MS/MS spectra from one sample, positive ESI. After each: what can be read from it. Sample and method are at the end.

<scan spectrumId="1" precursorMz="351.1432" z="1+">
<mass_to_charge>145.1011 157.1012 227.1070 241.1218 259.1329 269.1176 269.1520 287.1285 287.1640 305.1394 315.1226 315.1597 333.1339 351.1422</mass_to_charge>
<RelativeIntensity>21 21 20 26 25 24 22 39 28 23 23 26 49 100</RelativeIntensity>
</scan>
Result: The ion is C18H23O7+. tR 5.0 min.
Peaks:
351.1422: C18H23O7+ precursor
333.1339: C18H21O6+ loss of H2O
315.1226: C18H19O5+ loss of 2 H2O
305.1394: C17H21O5+ loss of CH2O2
287.1285: C17H19O4+ loss of CH2O2 + H2O
269.1176: C17H17O3+ loss of CH6O4
259.1329: C16H19O3+ loss of C2H4O4
241.1218: C16H17O2+ loss of C2H6O5
227.1070: C15H15O2+ loss of C3H8O5
157.1012: C12H13+ loss of C6H10O7
145.1011: C11H13+

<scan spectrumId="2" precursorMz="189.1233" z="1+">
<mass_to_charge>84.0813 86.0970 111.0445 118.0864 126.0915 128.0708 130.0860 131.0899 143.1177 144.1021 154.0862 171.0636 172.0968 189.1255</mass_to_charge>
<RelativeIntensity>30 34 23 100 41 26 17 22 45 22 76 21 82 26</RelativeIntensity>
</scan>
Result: The ion is C8H17N2O3+. May be an in-source fragment. tR 0.9 min.
Peaks:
189.1255: C8H17N2O3+ precursor
172.0968: C8H14NO3+ loss of NH3
154.0862: C8H12NO2+ loss of H2O + NH3
144.1021: C7H14NO2+ loss of CH3NO
143.1177: C7H15N2O+ loss of CH2O2
130.0860: C6H12NO2+ loss of C2H5NO
128.0708: C6H10NO2+ loss of C2H7NO
126.0915: C7H12NO+ loss of CH5NO2
118.0864: C5H12NO2+ loss of C3H5NO
111.0445: C6H7O2+ loss of C2H10N2O
86.0970: C5H12N+ loss of C3H5NO3
84.0813: C5H10N+ loss of C3H7NO3

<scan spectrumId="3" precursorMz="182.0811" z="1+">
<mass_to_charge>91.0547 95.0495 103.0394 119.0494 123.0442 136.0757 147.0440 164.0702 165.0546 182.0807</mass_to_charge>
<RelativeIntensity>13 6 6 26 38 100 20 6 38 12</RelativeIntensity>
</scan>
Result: The ion is C9H12NO3+. Class: Carboxylic acids and derivatives. tR 0.9 min.
Peaks:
182.0807: C9H12NO3+ precursor
165.0546: C9H9O3+ loss of NH3
164.0702: C9H10NO2+ loss of H2O
147.0440: C9H7O2+ loss of H2O + NH3
136.0757: C8H10NO+ loss of CH2O2
123.0442: C7H7O2+ loss of C2H5NO
119.0494: C8H7O+ loss of CH5NO2
103.0394: C4H7O3+ loss of C5H5N
95.0495: C6H7O+ loss of C3H5NO2
91.0547: C7H7+ loss of C2H5NO3

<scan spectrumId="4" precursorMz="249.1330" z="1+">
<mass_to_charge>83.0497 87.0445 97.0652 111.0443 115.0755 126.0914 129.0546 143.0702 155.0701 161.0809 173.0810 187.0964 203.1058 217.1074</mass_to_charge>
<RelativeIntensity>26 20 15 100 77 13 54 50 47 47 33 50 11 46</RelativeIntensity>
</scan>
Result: Ion C11H21O6+, likely [M+H]+ of C11H20O6; structure open. tR 4.8 min.
Peaks:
217.1074: C10H17O5+ loss of CH4O
187.0964: C9H15O4+ loss of C2H6O2
173.0810: C8H13O4+ loss of C3H8O2
161.0809: C7H13O4+ loss of C4H8O2
155.0701: C8H11O3+ loss of C3H10O3
143.0702: C7H11O3+ loss of C4H10O3
129.0546: C6H9O3+ loss of C5H12O3
115.0755: C6H11O2+ loss of C5H10O4
111.0443: C6H7O2+ loss of C5H14O4
97.0652: C6H9O+ loss of C5H12O5
87.0445: C4H7O2+ loss of C7H14O4
83.0497: C5H7O+ loss of C6H14O5

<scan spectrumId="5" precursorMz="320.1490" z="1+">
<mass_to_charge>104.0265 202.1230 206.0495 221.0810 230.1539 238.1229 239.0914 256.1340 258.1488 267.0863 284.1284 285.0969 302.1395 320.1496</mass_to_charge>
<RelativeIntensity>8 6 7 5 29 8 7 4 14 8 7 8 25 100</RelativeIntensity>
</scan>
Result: Ion C17H22NO5+, likely [M+H]+ of C17H21NO5; structure open. tR 2.2 min.
Peaks:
320.1496: C17H22NO5+ precursor
302.1395: C17H20NO4+ loss of H2O
284.1284: C17H18NO3+ loss of 2 H2O
258.1488: C16H20NO2+ loss of CH2O3
256.1340: C16H18NO2+ loss of CH2O2 + H2O
239.0914: C12H15O5+ loss of C5H7N
238.1229: C16H16NO+ loss of CH6O4
230.1539: C15H20NO+ loss of C2H2O4
221.0810: C12H13O4+ loss of C5H9NO
202.1230: C13H16NO+ loss of C4H6O4
104.0265: C7H4O+•
Ranked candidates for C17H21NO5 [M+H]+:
C=C1CC(C2CCC3N2C(=O)CCC32CC(C)C(=O)O2)OC1=O: 6%
CCC1C2C(CCCN3C(=O)C=CC23O)OC12C=C(C)C(=O)O2: 4%
something else: 90%

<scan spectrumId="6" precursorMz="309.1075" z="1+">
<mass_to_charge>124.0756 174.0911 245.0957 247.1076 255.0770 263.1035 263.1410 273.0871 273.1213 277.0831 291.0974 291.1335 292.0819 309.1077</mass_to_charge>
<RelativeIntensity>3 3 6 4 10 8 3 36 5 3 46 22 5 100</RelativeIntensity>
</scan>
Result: The ion is C14H17N2O6+. tR 1.4 min.
Peaks:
309.1077: C14H17N2O6+ precursor
292.0819: C14H14NO6+ loss of NH3
291.0974: C14H15N2O5+ loss of H2O
277.0831: C13H13N2O5+ loss of CH4O
273.0871: C14H13N2O4+ loss of 2 H2O
263.1035: C13H15N2O4+ loss of CH2O2
255.0770: C14H11N2O3+ loss of 3 H2O
247.1076: C13H15N2O3+ loss of CH2O3
174.0911: C11H12NO+ loss of C3H5NO5
124.0756: C7H10NO+ loss of C7H7NO5

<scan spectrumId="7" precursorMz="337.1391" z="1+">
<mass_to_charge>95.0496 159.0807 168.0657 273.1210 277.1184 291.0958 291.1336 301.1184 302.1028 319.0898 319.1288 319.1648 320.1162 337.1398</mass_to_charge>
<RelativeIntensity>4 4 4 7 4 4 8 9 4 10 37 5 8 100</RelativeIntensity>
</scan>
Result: Ion C16H21N2O6+, likely [M+H]+ of C16H20N2O6; structure open. tR 2.0 min.
Peaks:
337.1398: C16H21N2O6+ precursor
319.1288: C16H19N2O5+ loss of H2O
302.1028: C16H16NO5+ loss of H2O + NH3
301.1184: C16H17N2O4+ loss of 2 H2O
291.1336: C15H19N2O4+ loss of CH2O2
277.1184: C14H17N2O4+ loss of C2H4O2
273.1210: C12H19NO6+•
168.0657: C8H10NO3+ loss of C8H11NO3
159.0807: C11H11O+ loss of C5H10N2O5
95.0496: C6H7O+

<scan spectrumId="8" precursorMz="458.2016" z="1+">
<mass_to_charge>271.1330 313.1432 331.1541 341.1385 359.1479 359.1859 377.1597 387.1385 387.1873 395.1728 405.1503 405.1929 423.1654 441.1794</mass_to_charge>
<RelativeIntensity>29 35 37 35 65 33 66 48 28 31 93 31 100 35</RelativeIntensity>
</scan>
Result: Ion C21H32NO10+, likely [M+NH4]+ of C21H28O10; structure open. tR 5.3 min.
Peaks:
423.1654: C21H27O9+ loss of H2O + NH3
377.1597: C20H25O7+ loss of CH7NO3
341.1385: C20H21O5+ loss of CH11NO5
331.1541: C19H23O5+ loss of C2H9NO5
313.1432: C19H21O4+ loss of C2H11NO6

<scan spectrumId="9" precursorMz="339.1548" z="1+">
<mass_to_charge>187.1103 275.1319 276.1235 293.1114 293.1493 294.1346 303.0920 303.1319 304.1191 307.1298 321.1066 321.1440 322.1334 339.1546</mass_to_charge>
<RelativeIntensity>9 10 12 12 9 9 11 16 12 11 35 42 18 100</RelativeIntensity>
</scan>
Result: The ion is C16H23N2O6+. tR 2.7 min.
Peaks:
339.1546: C16H23N2O6+ precursor
321.1440: C16H21N2O5+ loss of H2O
307.1298: C15H19N2O5+ loss of CH4O
304.1191: C16H18NO5+ loss of H2O + NH3
294.1346: C15H20NO5+ loss of CH3NO
293.1493: C15H21N2O4+ loss of CH2O2
276.1235: C15H18NO4+ loss of CH5NO2

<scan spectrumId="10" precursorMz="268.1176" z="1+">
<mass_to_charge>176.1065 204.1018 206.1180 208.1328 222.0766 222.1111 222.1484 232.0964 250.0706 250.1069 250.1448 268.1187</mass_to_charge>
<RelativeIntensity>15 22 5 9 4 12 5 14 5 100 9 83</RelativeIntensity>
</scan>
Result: Ion C13H18NO5+, likely [M+H]+ of C13H17NO5; structure open. tR 1.9 min.
Peaks:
268.1187: C13H18NO5+ precursor
250.1069: C13H16NO4+ loss of H2O
232.0964: C13H14NO3+ loss of 2 H2O
222.0766: C11H12NO4+ loss of C2H6O
206.1180: C12H16NO2+ loss of CH2O3
204.1018: C12H14NO2+ loss of CH2O2 + H2O
176.1065: C11H14NO+ loss of C2H4O4

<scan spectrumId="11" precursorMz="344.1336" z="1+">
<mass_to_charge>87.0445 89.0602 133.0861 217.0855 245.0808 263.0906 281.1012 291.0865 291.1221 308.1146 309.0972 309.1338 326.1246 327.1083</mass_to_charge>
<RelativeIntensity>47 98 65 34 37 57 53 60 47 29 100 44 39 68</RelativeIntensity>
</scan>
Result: The ion is C15H22NO8+. tR 2.7 min.
Peaks:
327.1083: C15H19O8+ loss of NH3
326.1246: C15H20NO7+ loss of H2O
309.0972: C15H17O7+ loss of H2O + NH3
291.0865: C15H15O6+ loss of 2 H2O + NH3
245.0808: C14H13O4+ loss of CH9NO4
217.0855: C13H13O3+ loss of C2H9NO5
133.0861: C6H13O3+
89.0602: C4H9O2+
87.0445: C4H7O2+

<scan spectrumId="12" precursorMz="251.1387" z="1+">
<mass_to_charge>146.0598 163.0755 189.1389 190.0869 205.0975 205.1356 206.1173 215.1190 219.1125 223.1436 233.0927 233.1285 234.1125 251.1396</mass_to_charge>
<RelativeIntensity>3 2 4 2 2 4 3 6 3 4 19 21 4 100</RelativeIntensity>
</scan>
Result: The ion is C13H19N2O3+. tR 2.2 min.
Peaks:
251.1396: C13H19N2O3+ precursor
234.1125: C13H16NO3+ loss of NH3
233.1285: C13H17N2O2+ loss of H2O
223.1436: C12H19N2O2+ loss of CO
219.1125: C12H15N2O2+ loss of CH4O
215.1190: C13H15N2O+ loss of 2 H2O
206.1173: C12H16NO2+ loss of CH3NO
205.0975: C11H13N2O2+ loss of C2H6O
190.0869: C11H12NO2+ loss of C2H7NO
189.1389: C12H17N2+ loss of CH2O3
163.0755: C10H11O2+ loss of C3H8N2O
146.0598: C9H8NO+ loss of C4H11NO2

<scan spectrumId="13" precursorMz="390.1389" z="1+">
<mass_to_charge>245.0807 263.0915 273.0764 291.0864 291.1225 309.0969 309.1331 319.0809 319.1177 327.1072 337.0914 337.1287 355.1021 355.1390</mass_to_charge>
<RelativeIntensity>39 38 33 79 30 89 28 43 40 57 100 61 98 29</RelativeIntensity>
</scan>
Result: Ion C16H24NO10+, likely [M+NH4]+ of C16H20O10; structure open. tR 2.4 min.
Peaks:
355.1021: C16H19O9+ loss of H2O + NH3
337.0914: C16H17O8+ loss of 2 H2O + NH3
327.1072: C15H19O8+ loss of CH5NO2
319.0809: C16H15O7+ loss of H9NO3
309.0969: C15H17O7+ loss of CH7NO3
291.0864: C15H15O6+ loss of CH9NO4
273.0764: C15H13O5+ loss of CH11NO5
263.0915: C14H15O5+ loss of C2H9NO5
245.0807: C14H13O4+ loss of C2H11NO6

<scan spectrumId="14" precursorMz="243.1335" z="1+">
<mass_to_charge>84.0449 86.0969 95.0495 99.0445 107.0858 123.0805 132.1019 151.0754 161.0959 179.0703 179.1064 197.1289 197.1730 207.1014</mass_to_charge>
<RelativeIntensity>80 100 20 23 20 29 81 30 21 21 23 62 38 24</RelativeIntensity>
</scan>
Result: Tentative composition C11H19N2O4+. tR 3.7 min.
Peaks:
197.1289: C10H17N2O2+ loss of CH2O2
179.0703: C10H11O3+ loss of CH8N2O
151.0754: C9H11O2+ loss of C2H8N2O2
132.1019: C6H14NO2+ loss of C5H5NO2
123.0805: C8H11O+ loss of C3H8N2O3
107.0858: C8H11+ loss of C3H8N2O4
99.0445: C5H7O2+ loss of C6H12N2O2
95.0495: C6H7O+ loss of C5H12N2O3
86.0969: C5H12N+ loss of C6H7NO4
84.0449: C4H6NO+ loss of C7H13NO3

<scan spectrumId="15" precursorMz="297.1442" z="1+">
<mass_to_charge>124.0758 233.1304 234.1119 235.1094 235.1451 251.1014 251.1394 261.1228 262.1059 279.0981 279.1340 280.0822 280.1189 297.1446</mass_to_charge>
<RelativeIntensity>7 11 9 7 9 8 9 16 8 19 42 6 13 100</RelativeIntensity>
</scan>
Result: The ion is C14H21N2O5+. tR 2.2 min.
Peaks:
297.1446: C14H21N2O5+ precursor
280.1189: C14H18NO5+ loss of NH3
279.1340: C14H19N2O4+ loss of H2O
261.1228: C14H17N2O3+ loss of 2 H2O
251.1394: C13H19N2O3+ loss of CH2O2
235.1451: C13H19N2O2+ loss of CH2O3
234.1119: C13H16NO3+ loss of CH5NO2
124.0758: C7H10NO+ loss of C7H11NO4

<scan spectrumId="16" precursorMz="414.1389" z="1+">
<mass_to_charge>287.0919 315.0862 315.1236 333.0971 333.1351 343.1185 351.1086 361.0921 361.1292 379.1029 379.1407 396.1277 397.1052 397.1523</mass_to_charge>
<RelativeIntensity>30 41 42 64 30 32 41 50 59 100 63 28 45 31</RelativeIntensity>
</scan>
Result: The ion is C18H24NO10+. tR 2.6 min.
Peaks:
379.1029: C18H19O9+ loss of H2O + NH3
361.0921: C18H17O8+ loss of 2 H2O + NH3
351.1086: C17H19O8+ loss of CH5NO2
333.0971: C17H17O7+ loss of CH7NO3
315.0862: C17H15O6+ loss of CH9NO4
287.0919: C16H15O5+ loss of C2H9NO5

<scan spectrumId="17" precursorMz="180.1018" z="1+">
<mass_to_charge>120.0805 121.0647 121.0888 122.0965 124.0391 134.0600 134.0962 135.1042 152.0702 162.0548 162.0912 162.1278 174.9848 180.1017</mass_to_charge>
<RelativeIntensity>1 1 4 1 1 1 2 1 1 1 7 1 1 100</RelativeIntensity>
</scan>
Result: Ion C10H14NO2+, likely [M+H]+ of C10H13NO2; structure open. tR 0.9 min.
Peaks:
180.1017: C10H14NO2+ precursor
162.0912: C10H12NO+ loss of H2O
152.0702: C8H10NO2+ loss of C2H4
135.1042: C9H13N+•
134.0962: C9H12N+ loss of CH2O2
134.0600: C8H8NO+ loss of C2H6O
124.0391: C6H6NO2+ loss of C4H8
122.0965: C8H12N+ loss of C2H2O2
121.0888: C8H11N+•
121.0647: C8H9O+ loss of C2H5NO
120.0805: C8H10N+ loss of C2H4O2
Ranked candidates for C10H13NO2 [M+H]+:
fusaric acid, CCCCc1ccc(C(=O)O)nc1: 10%
3-(5-ethyl-2-pyridinyl)propanoic acid, CCc1ccc(CCC(=O)O)nc1: 4%
something else: 86%

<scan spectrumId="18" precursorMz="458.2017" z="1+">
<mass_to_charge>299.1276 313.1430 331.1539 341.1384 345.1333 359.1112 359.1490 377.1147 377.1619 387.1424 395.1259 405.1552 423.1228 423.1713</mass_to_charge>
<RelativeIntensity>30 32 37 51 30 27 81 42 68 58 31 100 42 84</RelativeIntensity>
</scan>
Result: Ion C21H32NO10+, likely [M+NH4]+ of C21H28O10; structure open. tR 4.6 min.
Peaks:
405.1552: C21H25O8+ loss of 2 H2O + NH3
359.1490: C20H23O6+ loss of CH9NO4
345.1333: C19H21O6+ loss of C2H11NO4
341.1384: C20H21O5+ loss of CH11NO5
331.1539: C19H23O5+ loss of C2H9NO5
313.1430: C19H21O4+ loss of C2H11NO6
299.1276: C18H19O4+ loss of C3H13NO6

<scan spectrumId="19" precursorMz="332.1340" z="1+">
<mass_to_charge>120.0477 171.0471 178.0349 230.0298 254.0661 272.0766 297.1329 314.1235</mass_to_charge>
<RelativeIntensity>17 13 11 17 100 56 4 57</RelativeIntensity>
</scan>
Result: Best formula C14H21NO8 as [M+H]+; not identified further. tR 5.1 min.
Peaks:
314.1235: C14H20NO7+ loss of H2O
272.0766: C11H14NO7+ loss of C3H8O
254.0661: C11H12NO6+ loss of C3H10O2
230.0298: C8H8NO7+ loss of C6H14O
178.0349: C5H8NO6+ loss of C9H14O2

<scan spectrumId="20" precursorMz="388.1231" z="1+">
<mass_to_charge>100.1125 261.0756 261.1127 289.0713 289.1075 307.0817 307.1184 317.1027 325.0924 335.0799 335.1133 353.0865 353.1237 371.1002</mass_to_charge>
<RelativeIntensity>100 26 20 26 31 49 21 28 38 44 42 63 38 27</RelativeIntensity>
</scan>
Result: The ion is C16H22NO10+. tR 1.2 min.
Peaks:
353.0865: C16H17O9+ loss of H2O + NH3
325.0924: C15H17O8+ loss of CH5NO2
307.0817: C15H15O7+ loss of CH7NO3
289.0713: C15H13O6+ loss of CH9NO4
261.1127: C15H17O4+ loss of CH5NO6
261.0756: C14H13O5+ loss of C2H9NO5

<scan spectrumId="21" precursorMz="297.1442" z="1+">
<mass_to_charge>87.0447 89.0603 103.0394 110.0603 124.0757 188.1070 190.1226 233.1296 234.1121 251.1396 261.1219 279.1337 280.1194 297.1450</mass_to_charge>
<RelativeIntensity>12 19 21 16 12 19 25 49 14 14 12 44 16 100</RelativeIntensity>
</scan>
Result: The ion is C14H21N2O5+. tR 2.7 min.
Peaks:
297.1450: C14H21N2O5+ precursor
279.1337: C14H19N2O4+ loss of H2O
251.1396: C13H19N2O3+ loss of CH2O2
234.1121: C13H16NO3+ loss of CH5NO2
233.1296: C13H17N2O2+ loss of CH2O2 + H2O
190.1226: C12H16NO+ loss of C2H5NO4
188.1070: C12H14NO+ loss of C2H7NO4
124.0757: C7H10NO+ loss of C7H11NO4
110.0603: C6H8NO+ loss of C8H13NO4
103.0394: C4H7O3+ loss of C10H14N2O2
89.0603: C4H9O2+
87.0447: C4H7O2+

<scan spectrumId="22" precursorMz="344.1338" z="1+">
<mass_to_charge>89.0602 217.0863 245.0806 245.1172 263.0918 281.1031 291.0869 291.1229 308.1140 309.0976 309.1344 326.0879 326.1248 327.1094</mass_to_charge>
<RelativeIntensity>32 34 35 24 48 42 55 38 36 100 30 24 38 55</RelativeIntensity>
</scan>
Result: The ion is C15H22NO8+. tR 2.1 min.
Peaks:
326.1248: C15H20NO7+ loss of H2O
309.0976: C15H17O7+ loss of H2O + NH3
308.1140: C15H18NO6+ loss of 2 H2O
291.0869: C15H15O6+ loss of 2 H2O + NH3
281.1031: C14H17O6+ loss of CH5NO2
263.0918: C14H15O5+ loss of CH7NO3
245.0806: C14H13O4+ loss of CH9NO4
217.0863: C13H13O3+ loss of C2H9NO5
89.0602: C4H9O2+

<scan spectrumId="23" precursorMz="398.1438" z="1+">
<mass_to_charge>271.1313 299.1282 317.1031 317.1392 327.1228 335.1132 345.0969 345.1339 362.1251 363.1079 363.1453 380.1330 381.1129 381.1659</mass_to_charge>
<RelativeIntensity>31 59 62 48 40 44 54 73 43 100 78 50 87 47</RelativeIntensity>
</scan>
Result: The ion is C18H24NO9+. tR 3.4 min.
Peaks:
363.1079: C18H19O8+ loss of H2O + NH3
345.0969: C18H17O7+ loss of 2 H2O + NH3
335.1132: C17H19O7+ loss of CH5NO2
317.1031: C17H17O6+ loss of CH7NO3

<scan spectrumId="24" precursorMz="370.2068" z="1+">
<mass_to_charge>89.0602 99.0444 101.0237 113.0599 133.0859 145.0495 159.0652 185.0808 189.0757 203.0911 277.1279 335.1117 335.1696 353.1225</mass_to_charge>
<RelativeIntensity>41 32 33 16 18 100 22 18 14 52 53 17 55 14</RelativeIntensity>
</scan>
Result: Ion C15H32NO9+, likely [M+NH4]+ of C15H28O9; structure open. tR 4.0 min.
Peaks:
335.1696: C15H27O8+ loss of H2O + NH3
277.1279: C12H21O7+ loss of C3H11NO2
203.0911: C9H15O5+ loss of C6H17NO4
189.0757: C8H13O5+ loss of C7H19NO4
185.0808: C9H13O4+ loss of C6H19NO5
159.0652: C7H11O4+
145.0495: C6H9O4+
133.0859: C6H13O3+
113.0599: C6H9O2+
101.0237: C4H5O3+
99.0444: C5H7O2+
89.0602: C4H9O2+

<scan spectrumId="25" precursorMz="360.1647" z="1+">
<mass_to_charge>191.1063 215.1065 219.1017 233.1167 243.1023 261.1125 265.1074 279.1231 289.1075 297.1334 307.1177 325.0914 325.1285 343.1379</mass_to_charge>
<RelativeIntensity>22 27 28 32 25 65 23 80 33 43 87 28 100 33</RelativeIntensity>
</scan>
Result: Ion C16H26NO8+, likely [M+NH4]+ of C16H22O8; structure open. tR 4.1 min.
Peaks:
325.1285: C16H21O7+ loss of H2O + NH3
307.1177: C16H19O6+ loss of 2 H2O + NH3
297.1334: C15H21O6+ loss of CH5NO2
289.1075: C16H17O5+ loss of H9NO3
279.1231: C15H19O5+ loss of CH7NO3
265.1074: C14H17O5+ loss of C2H9NO3
261.1125: C15H17O4+ loss of CH9NO4
243.1023: C15H15O3+ loss of CH11NO5
233.1167: C14H17O3+ loss of C2H9NO5
219.1017: C13H15O3+ loss of C3H11NO5
215.1065: C14H15O2+ loss of C2H11NO6
191.1063: C12H15O2+ loss of C4H11NO6

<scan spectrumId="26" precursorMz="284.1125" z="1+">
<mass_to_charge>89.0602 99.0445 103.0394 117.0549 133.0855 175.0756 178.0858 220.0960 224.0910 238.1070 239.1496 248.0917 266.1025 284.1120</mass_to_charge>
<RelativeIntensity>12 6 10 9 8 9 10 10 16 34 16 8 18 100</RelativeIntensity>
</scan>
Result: Ion C13H18NO6+, likely [M+H]+ of C13H17NO6; structure open. tR 1.5 min.
Peaks:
284.1120: C13H18NO6+ precursor
266.1025: C13H16NO5+ loss of H2O
248.0917: C13H14NO4+ loss of 2 H2O
238.1070: C12H16NO4+ loss of CH2O2
178.0858: C10H12NO2+ loss of C3H6O4
175.0756: C11H11O2+ loss of C2H7NO4
133.0855: C6H13O3+ loss of C7H5NO3
117.0549: C5H9O3+ loss of C8H9NO3
103.0394: C4H7O3+ loss of C9H11NO3
99.0445: C5H7O2+ loss of C8H11NO4
89.0602: C4H9O2+ loss of C9H9NO4

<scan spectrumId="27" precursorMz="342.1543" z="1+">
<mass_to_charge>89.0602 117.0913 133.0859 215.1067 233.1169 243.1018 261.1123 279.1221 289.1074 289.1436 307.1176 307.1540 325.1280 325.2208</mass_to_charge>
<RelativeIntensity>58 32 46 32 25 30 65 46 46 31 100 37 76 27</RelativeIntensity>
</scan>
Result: The ion is C16H24NO7+. tR 4.5 min.
Peaks:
325.1280: C16H21O7+ loss of NH3
307.1176: C16H19O6+ loss of H2O + NH3
289.1074: C16H17O5+ loss of 2 H2O + NH3
279.1221: C15H19O5+ loss of CH5NO2
261.1123: C15H17O4+ loss of CH7NO3
243.1018: C15H15O3+ loss of CH9NO4
233.1169: C14H17O3+ loss of C2H7NO4
215.1067: C14H15O2+ loss of C2H9NO5
133.0859: C6H13O3+
117.0913: C6H13O2+
89.0602: C4H9O2+

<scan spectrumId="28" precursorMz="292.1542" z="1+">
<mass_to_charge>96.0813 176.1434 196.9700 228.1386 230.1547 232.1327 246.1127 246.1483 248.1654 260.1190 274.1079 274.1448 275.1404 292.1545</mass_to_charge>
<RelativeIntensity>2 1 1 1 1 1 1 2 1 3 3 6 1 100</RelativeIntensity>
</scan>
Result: The ion is C16H22NO4+. tR 0.6 min.
Peaks:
292.1545: C16H22NO4+ precursor
274.1448: C16H20NO3+ loss of H2O
248.1654: C15H22NO2+ loss of CO2
246.1483: C15H20NO2+ loss of CH2O2
246.1127: C14H16NO3+ loss of C2H6O
232.1327: C14H18NO2+ loss of C2H4O2
230.1547: C15H20NO+ loss of CH2O3
228.1386: C15H18NO+ loss of CH2O2 + H2O
176.1434: C12H18N+ loss of C4H4O4
96.0813: C6H10N+ loss of C10H12O4

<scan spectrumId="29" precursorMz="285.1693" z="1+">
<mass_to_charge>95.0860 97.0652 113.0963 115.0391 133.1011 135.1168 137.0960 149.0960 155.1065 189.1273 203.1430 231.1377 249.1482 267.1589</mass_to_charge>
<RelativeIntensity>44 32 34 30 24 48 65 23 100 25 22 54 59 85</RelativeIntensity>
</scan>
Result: Ion C15H25O5+, likely [M+H]+ of C15H24O5; structure open. tR 5.1 min.
Peaks:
267.1589: C15H23O4+ loss of H2O
249.1482: C15H21O3+ loss of 2 H2O
231.1377: C15H19O2+ loss of 3 H2O
203.1430: C14H19O+ loss of CH6O4
189.1273: C13H17O+ loss of C2H8O4
155.1065: C9H15O2+ loss of C6H10O3
149.0960: C10H13O+ loss of C5H12O4
137.0960: C9H13O+ loss of C6H12O4
135.1168: C10H15+ loss of C5H10O5
133.1011: C10H13+ loss of C5H12O5
115.0391: C5H7O3+ loss of C10H18O2
113.0963: C7H13O+ loss of C8H12O4
97.0652: C6H9O+ loss of C9H16O4
95.0860: C7H11+ loss of C8H14O5

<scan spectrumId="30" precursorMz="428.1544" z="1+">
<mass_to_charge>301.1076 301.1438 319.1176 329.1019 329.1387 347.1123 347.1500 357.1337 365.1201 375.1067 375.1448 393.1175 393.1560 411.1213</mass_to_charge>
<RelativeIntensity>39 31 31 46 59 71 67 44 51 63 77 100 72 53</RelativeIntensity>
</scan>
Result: Ion C19H26NO10+, likely [M+NH4]+ of C19H22O10; structure open. tR 3.8 min.
Peaks:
393.1175: C19H21O9+ loss of H2O + NH3
347.1123: C18H19O7+ loss of CH7NO3
329.1019: C18H17O6+ loss of CH9NO4
319.1176: C17H19O6+ loss of C2H7NO4
301.1438: C18H21O4+ loss of CH5NO6
301.1076: C17H17O5+ loss of C2H9NO5

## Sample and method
Source given for the study: environmental samples
Instrument: Q Exactive
Study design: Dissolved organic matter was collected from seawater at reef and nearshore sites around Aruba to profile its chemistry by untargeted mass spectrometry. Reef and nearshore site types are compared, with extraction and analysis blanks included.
Sample: method: C18 reverse phase, Q Exactive; extract: solid phase extraction (PPL), methanol elution; material: seawater dissolved organic matter; setting: reef; depth (m): 10
Data set: DOM samples from Aruba 2019
Keywords: dissolved organic matter
MassIVE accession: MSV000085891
